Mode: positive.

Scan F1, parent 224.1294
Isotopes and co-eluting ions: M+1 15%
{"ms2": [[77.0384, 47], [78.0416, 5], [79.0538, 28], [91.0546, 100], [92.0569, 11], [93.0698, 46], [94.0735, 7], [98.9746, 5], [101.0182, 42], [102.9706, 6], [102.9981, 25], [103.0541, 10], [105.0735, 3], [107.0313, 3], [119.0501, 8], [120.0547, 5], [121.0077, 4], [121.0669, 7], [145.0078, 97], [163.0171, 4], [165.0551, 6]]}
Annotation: Ion formula C12H18NO3+; adduct and structure open. RT = 0.1 min.
Fragment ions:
- 77.0384 C6H5+
- 79.0538 C6H7+
- 91.0546 C7H7+
- 93.0698 C7H9+
- 103.0541 C8H7+
- 119.0501 C8H7O+
- 165.0551 C9H9O3+ (C3H9N lost)

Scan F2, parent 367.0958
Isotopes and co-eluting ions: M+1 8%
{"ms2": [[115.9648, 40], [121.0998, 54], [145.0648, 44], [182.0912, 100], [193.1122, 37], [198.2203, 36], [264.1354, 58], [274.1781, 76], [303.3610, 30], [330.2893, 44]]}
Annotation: Not annotated. RT = 0.2 min

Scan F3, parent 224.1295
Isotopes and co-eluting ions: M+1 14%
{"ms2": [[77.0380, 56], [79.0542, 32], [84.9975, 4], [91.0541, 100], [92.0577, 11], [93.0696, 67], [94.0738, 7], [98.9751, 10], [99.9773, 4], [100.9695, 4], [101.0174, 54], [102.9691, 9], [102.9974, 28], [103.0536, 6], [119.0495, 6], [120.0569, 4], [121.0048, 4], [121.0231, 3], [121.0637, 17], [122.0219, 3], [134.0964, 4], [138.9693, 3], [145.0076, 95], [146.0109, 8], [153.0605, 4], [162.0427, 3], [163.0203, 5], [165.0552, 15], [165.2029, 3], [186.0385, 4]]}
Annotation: Ion formula C12H18NO3+; adduct and structure open. RT = 0.2 min.
Fragment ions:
- 77.0380 C6H5+
- 79.0542 C6H7+
- 91.0541 C7H7+
- 93.0696 C7H9+
- 103.0536 C8H7+
- 119.0495 C8H7O+
- 134.0964 C9H12N+ (C3H6O3 lost)
- 165.0552 C9H9O3+ (C3H9N lost)

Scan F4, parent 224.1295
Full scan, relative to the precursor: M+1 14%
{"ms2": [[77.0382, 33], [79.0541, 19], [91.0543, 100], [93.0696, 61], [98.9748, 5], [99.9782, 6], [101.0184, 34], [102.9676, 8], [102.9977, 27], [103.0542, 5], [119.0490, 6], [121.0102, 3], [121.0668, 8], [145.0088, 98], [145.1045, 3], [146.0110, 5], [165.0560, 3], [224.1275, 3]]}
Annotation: Ion formula C12H18NO3+; adduct and structure open. RT = 0.3 min.
Fragment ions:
- 77.0382 C6H5+
- 79.0541 C6H7+
- 91.0543 C7H7+
- 93.0696 C7H9+
- 103.0542 C8H7+
- 119.0490 C8H7O+
- 224.1275 C12H18NO3+ (precursor)

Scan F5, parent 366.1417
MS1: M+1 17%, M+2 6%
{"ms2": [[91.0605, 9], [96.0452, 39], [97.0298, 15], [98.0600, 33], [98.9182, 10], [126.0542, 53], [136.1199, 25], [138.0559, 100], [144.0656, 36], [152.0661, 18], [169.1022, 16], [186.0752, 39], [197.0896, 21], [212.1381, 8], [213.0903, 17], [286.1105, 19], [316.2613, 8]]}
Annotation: Ion formula C14H24NO10+; adduct and structure open. RT = 0.3 min.
Fragment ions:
- 96.0452 C5H6NO+
- 97.0298 C5H5O2+
- 98.0600 C5H8NO+
- 138.0559 C7H8NO2+
- 144.0656 C6H10NO3+
- 169.1022 C13H13+

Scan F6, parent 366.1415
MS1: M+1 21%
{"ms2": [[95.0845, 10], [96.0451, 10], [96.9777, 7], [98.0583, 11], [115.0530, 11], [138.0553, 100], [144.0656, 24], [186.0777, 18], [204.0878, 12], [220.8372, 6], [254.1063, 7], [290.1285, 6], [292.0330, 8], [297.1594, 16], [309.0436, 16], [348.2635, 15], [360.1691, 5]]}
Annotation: Ion formula C14H24NO10+; adduct and structure open. RT = 0.3 min.
Fragment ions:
- 96.0451 C5H6NO+
- 138.0553 C7H8NO2+
- 144.0656 C6H10NO3+
- 186.0777 C8H12NO4+
- 204.0878 C8H14NO5+

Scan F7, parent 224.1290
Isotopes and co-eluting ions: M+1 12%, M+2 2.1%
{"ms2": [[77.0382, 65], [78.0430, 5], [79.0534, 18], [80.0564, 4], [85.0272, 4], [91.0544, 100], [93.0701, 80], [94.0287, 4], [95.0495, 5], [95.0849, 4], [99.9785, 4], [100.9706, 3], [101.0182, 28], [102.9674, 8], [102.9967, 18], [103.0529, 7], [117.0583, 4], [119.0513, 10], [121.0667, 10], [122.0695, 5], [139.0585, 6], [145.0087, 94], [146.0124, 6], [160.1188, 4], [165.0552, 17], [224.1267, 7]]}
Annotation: Ion formula C12H18NO3+; adduct and structure open. RT = 0.4 min.
Fragment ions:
- 77.0382 C6H5+
- 91.0544 C7H7+
- 93.0701 C7H9+
- 94.0287 C5H4NO+
- 95.0495 C6H7O+
- 165.0552 C9H9O3+ (C3H9N lost)
- 224.1267 C12H18NO3+ (precursor)

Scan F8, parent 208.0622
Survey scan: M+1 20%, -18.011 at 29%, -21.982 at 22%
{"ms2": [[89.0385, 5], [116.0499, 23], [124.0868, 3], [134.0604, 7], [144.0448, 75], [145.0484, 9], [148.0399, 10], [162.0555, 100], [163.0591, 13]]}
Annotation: Level 3: related to the [M+H]+ ion of 2-oxo-1,2,3,4-tetrahydroquinoline-4-carboxylic acid, O=C1CC(C(=O)O)c2ccccc2N1, with +O (+15.9949 Da). So [M+H]+ of C10H9NO4. The scaffold is a hypothesis. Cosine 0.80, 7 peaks. RT = 0.5 min.
Fragment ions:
- 134.0604 C8H8NO+ (C2H2O3 lost)
- 144.0448 C9H6NO+ (CH2O2 + H2O lost)
- 148.0399 C8H6NO2+ (C2H4O2 lost)
- 162.0555 C9H8NO2+ (CH2O2 lost)

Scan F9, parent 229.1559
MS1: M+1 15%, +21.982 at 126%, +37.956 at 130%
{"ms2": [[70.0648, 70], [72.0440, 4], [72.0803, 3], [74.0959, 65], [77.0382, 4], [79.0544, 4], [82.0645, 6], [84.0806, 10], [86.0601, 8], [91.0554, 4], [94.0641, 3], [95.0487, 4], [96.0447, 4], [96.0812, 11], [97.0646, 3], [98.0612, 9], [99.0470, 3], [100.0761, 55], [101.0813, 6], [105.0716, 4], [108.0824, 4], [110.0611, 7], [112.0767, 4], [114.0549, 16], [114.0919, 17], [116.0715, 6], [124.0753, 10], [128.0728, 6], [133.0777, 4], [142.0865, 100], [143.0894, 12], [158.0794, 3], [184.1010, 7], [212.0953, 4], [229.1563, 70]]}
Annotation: Ion formula C11H21N2O3+; adduct and structure open. RT = 0.5 min.
Fragment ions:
- 70.0648 C4H8N+
- 74.0959 C4H12N+
- 79.0544 C6H7+
- 82.0645 C5H8N+
- 84.0806 C5H10N+
- 86.0601 C4H8NO+
- 95.0487 C6H7O+
- 96.0812 C6H10N+
- 98.0612 C5H8NO+
- 100.0761 C5H10NO+
- 110.0611 C6H8NO+
- 112.0767 C6H10NO+
- 114.0549 C5H8NO2+
- 114.0919 C6H12NO+
- 116.0715 C5H10NO2+
- 124.0753 C7H10NO+
- 142.0865 C7H12NO2+ (C4H9NO lost)
- 229.1563 C11H21N2O3+ (precursor)

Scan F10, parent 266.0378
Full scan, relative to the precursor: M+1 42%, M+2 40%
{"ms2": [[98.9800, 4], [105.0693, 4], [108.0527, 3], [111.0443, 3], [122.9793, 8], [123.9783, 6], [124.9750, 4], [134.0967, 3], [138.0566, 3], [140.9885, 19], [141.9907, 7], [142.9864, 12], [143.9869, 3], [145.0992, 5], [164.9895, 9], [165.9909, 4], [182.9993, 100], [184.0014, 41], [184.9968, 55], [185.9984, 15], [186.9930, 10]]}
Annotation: No annotation. RT = 0.8 min

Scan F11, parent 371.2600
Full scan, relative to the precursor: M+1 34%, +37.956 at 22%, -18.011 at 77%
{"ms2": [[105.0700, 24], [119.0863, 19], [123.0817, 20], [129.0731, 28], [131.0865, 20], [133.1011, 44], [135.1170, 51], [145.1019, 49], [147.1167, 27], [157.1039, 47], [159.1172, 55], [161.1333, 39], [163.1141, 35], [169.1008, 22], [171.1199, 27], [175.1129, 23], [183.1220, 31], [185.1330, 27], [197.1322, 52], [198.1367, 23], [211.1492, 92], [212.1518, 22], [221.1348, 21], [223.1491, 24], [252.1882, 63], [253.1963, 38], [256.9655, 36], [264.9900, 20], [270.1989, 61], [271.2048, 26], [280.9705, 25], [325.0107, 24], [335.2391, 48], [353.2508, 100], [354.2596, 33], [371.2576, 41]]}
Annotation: Ion formula C24H35O3+; adduct and structure open. RT = 0.9 min.
Fragment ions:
- 105.0700 C8H9+
- 119.0863 C9H11+
- 123.0817 C8H11O+
- 131.0865 C10H11+
- 133.1011 C10H13+
- 135.1170 C10H15+
- 145.1019 C11H13+
- 147.1167 C11H15+
- 159.1172 C12H15+
- 161.1333 C12H17+
- 169.1008 C13H13+
- 175.1129 C12H15O+
- 185.1330 C14H17+
- 197.1322 C15H17+
- 211.1492 C16H19+
- 223.1491 C17H19+
- 252.1882 C19H24+•
- 253.1963 C19H25+
- 270.1989 C19H26O+•
- 335.2391 C24H31O+ (2 H2O lost)
- 353.2508 C24H33O2+ (H2O lost)
- 371.2576 C24H35O3+ (precursor)

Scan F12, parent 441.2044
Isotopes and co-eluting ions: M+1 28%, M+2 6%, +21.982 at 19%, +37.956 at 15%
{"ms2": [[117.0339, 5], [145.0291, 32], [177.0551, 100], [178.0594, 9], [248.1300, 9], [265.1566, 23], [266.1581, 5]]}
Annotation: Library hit: Diferuloyl putrescine; C24H28N2O6; [M+H]+; COc1cc(C=CC(=O)NCCCCNC(=O)C=Cc2ccc(O)c(OC)c2)ccc1O. A positional isomer or stereoisomer could give the same spectrum. RT = 0.9 min.
Fragment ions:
- 117.0339 C8H5O+
- 145.0291 C9H5O2+
- 177.0551 C10H9O3+ feruloyl acylium
- 248.1300 C14H18NO3+ (*CCCCNC(=O)C=Cc1ccc(O)c(OC)c1)
- 265.1566 C14H21N2O3+ (*NCCCCNC(=O)C=Cc1ccc(O)c(OC)c1)

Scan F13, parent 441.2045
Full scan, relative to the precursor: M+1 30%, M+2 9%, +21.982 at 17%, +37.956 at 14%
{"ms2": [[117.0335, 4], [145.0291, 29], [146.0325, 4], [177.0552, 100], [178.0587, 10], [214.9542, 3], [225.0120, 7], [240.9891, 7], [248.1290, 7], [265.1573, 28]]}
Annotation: [M+H]+ of C24H28N2O6. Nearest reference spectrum Diferuloyl putrescine, COc1cc(C=CC(=O)NCCCCNC(=O)C=Cc2ccc(O)c(OC)c2)ccc1O; the fit is partial, so an isomer is as likely. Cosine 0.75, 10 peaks. RT = 1.0 min.
Fragment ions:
- 117.0335 C8H5O+
- 145.0291 C9H5O2+
- 177.0552 C10H9O3+
- 248.1290 C14H18NO3+
- 265.1573 C14H21N2O3+

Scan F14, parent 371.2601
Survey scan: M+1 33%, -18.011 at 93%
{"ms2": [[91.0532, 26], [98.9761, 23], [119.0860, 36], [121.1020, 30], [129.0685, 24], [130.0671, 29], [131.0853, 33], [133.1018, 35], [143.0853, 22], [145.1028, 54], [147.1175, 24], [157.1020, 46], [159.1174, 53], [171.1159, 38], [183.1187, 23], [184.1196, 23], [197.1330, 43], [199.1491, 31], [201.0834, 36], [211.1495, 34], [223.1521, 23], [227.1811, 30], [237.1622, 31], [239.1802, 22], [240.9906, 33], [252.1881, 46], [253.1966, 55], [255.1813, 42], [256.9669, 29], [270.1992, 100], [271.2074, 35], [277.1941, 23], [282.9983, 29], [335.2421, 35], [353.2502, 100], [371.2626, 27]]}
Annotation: Ion formula C24H35O3+; adduct and structure open. RT = 1.0 min.
Fragment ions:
- 119.0860 C9H11+
- 121.1020 C9H13+
- 131.0853 C10H11+
- 133.1018 C10H13+
- 143.0853 C11H11+
- 147.1175 C11H15+
- 157.1020 C12H13+
- 159.1174 C12H15+
- 183.1187 C14H15+
- 197.1330 C15H17+
- 199.1491 C15H19+
- 211.1495 C16H19+
- 227.1811 C17H23+
- 239.1802 C18H23+
- 252.1881 C19H24+•
- 253.1966 C19H25+
- 270.1992 C19H26O+•
- 271.2074 C19H27O+
- 353.2502 C24H33O2+ (H2O lost)
- 371.2626 C24H35O3+ (precursor)

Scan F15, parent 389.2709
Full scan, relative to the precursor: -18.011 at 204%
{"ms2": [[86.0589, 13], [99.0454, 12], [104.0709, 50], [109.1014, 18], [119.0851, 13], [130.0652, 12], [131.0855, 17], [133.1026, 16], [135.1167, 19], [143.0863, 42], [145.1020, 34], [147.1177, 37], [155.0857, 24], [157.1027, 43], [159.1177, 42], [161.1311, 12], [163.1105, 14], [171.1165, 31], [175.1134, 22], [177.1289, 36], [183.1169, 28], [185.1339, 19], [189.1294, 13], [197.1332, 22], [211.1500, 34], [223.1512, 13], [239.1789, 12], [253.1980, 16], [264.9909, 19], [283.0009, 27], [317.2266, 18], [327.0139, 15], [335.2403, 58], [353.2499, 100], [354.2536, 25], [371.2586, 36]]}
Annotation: Ion formula C24H37O4+; adduct and structure open. RT = 1.1 min.
Fragment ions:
- 99.0454 C5H7O2+
- 109.1014 C8H13+
- 119.0851 C9H11+
- 131.0855 C10H11+
- 133.1026 C10H13+
- 135.1167 C10H15+
- 143.0863 C11H11+
- 145.1020 C11H13+
- 147.1177 C11H15+
- 155.0857 C12H11+
- 157.1027 C12H13+
- 159.1177 C12H15+
- 171.1165 C13H15+
- 175.1134 C12H15O+
- 177.1289 C12H17O+
- 183.1169 C14H15+
- 185.1339 C14H17+
- 197.1332 C15H17+
- 211.1500 C16H19+
- 239.1789 C18H23+
- 317.2266 C24H29+ (H8O4 lost)
- 335.2403 C24H31O+ (3 H2O lost)
- 353.2499 C24H33O2+ (2 H2O lost)
- 371.2586 C24H35O3+ (H2O lost)

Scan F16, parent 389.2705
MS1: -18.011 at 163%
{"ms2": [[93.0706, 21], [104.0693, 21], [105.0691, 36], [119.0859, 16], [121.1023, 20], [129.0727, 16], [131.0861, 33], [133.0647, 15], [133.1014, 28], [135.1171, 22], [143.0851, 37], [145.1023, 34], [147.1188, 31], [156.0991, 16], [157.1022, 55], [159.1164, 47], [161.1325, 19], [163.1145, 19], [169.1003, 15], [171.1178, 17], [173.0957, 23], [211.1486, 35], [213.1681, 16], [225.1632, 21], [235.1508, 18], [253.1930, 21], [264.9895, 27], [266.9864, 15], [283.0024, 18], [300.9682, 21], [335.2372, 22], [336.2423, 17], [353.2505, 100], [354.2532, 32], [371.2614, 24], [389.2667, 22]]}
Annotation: Ion formula C24H37O4+; adduct and structure open. RT = 1.1 min.
Fragment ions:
- 93.0706 C7H9+
- 119.0859 C9H11+
- 121.1023 C9H13+
- 131.0861 C10H11+
- 133.0647 C9H9O+
- 133.1014 C10H13+
- 135.1171 C10H15+
- 143.0851 C11H11+
- 145.1023 C11H13+
- 157.1022 C12H13+
- 159.1164 C12H15+
- 161.1325 C12H17+
- 171.1178 C13H15+
- 173.0957 C12H13O+
- 211.1486 C16H19+
- 225.1632 C17H21+
- 335.2372 C24H31O+ (3 H2O lost)
- 353.2505 C24H33O2+ (2 H2O lost)
- 371.2614 C24H35O3+ (H2O lost)
- 389.2667 C24H37O4+ (precursor)

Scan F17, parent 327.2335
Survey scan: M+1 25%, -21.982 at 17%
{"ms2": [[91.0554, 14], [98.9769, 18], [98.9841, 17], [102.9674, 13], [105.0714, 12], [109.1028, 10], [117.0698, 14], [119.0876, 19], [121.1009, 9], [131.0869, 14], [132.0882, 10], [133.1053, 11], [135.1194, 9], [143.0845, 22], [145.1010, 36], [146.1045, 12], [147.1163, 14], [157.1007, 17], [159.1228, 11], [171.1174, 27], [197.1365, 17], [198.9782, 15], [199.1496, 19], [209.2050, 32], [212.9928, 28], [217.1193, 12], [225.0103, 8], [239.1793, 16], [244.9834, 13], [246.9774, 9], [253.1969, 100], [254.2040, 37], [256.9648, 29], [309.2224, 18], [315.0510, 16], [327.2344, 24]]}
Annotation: Ion formula C22H31O2+; adduct and structure open. RT = 1.6 min.
Fragment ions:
- 91.0554 C7H7+
- 117.0698 C9H9+
- 121.1009 C9H13+
- 131.0869 C10H11+
- 145.1010 C11H13+
- 147.1163 C11H15+
- 157.1007 C12H13+
- 171.1174 C13H15+
- 199.1496 C15H19+
- 239.1793 C18H23+ (C4H8O2 lost)
- 253.1969 C19H25+ (C3H6O2 lost)
- 254.2040 C19H26+•
- 309.2224 C22H29O+ (H2O lost)
- 327.2344 C22H31O2+ (precursor)

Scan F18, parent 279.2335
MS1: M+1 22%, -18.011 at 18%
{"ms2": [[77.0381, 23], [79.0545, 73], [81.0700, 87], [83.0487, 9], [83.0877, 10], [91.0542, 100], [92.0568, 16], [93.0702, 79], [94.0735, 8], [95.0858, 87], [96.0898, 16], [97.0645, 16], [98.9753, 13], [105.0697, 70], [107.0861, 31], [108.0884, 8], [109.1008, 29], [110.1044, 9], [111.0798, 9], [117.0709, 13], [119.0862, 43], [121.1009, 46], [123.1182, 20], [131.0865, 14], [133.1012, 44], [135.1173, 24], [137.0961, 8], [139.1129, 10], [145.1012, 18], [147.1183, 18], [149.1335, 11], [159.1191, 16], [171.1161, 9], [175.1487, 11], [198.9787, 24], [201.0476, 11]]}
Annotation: Ion formula C18H31O2+; adduct and structure open. Likely class: Fatty Acyls. RT = 1.7 min.
Fragment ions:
- 77.0381 C6H5+
- 79.0545 C6H7+
- 81.0700 C6H9+
- 83.0487 C5H7O+
- 91.0542 C7H7+
- 93.0702 C7H9+
- 95.0858 C7H11+
- 97.0645 C6H9O+
- 105.0697 C8H9+
- 107.0861 C8H11+
- 109.1008 C8H13+
- 111.0798 C7H11O+
- 117.0709 C9H9+
- 119.0862 C9H11+
- 121.1009 C9H13+
- 123.1182 C9H15+
- 131.0865 C10H11+
- 133.1012 C10H13+
- 135.1173 C10H15+
- 137.0961 C9H13O+
- 139.1129 C9H15O+
- 145.1012 C11H13+
- 147.1183 C11H15+
- 149.1335 C11H17+
- 175.1487 C13H19+

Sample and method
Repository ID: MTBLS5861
